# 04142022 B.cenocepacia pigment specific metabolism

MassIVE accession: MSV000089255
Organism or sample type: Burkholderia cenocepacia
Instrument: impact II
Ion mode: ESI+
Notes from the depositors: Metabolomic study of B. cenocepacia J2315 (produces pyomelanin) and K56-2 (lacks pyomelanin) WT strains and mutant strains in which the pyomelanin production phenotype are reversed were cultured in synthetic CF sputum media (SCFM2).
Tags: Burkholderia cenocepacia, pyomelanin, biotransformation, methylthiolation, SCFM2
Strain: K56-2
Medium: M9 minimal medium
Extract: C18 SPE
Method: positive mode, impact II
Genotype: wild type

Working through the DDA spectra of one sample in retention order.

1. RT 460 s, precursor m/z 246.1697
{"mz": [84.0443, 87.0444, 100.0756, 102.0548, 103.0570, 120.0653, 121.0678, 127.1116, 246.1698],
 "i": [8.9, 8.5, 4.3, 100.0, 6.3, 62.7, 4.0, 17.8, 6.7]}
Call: Ion formula C12H24NO4+; adduct and structure open. Estimated probability 1.00.
Peaks: m/z 246.1698 C12H24NO4+ (precursor); m/z 127.1116 C8H15O+; m/z 120.0653 C4H10NO3+; m/z 102.0548 C4H8NO2+; m/z 100.0756 C5H10NO+; m/z 87.0444 C4H7O2+; m/z 84.0443 C4H6NO+

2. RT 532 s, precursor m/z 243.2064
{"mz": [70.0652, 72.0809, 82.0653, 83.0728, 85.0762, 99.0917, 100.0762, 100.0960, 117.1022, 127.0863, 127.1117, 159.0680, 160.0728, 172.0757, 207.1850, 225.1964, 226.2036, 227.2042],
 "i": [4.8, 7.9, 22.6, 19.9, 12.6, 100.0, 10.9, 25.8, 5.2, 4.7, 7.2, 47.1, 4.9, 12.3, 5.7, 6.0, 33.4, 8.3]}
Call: Ion formula C13H27N2O2+; adduct and structure open. This ion alone may not settle the call. Estimated probability 0.96.
Peaks: m/z 225.1964 C13H25N2O+ (H2O lost); m/z 207.1850 C13H23N2+ (2 H2O lost); m/z 127.1117 C8H15O+; m/z 127.0863 C6H11N2O+; m/z 117.1022 C5H13N2O+; m/z 100.0762 C5H10NO+; m/z 99.0917 C5H11N2+; m/z 85.0762 C4H9N2+; m/z 82.0653 C5H8N+; m/z 72.0809 C4H10N+; m/z 70.0652 C4H8N+

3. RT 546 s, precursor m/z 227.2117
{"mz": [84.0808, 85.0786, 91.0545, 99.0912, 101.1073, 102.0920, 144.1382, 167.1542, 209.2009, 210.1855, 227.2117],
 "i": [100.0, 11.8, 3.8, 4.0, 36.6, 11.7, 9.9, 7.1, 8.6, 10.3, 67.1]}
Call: Ion C13H27N2O+, likely [M+H]+ of C13H26N2O; structure open. Estimated probability 0.98.
Structure candidates for C13H26N2O [M+H]+, most likely first: N-(pyrrolidin-2-ylmethyl)octanamide, CCCCCCCC(=O)NCC1CCCN1, p=13%; other, p=87%
Peaks: m/z 227.2117 C13H27N2O+ (precursor); m/z 210.1855 C13H24NO+ (NH3 lost); m/z 209.2009 C13H25N2+ (H2O lost); m/z 167.1542 C10H19N2+ (C3H8O lost); m/z 144.1382 C8H18NO+ (C5H9N lost); m/z 102.0920 C5H12NO+; m/z 101.1073 C5H13N2+; m/z 99.0912 C5H11N2+; m/z 84.0808 C5H10N+
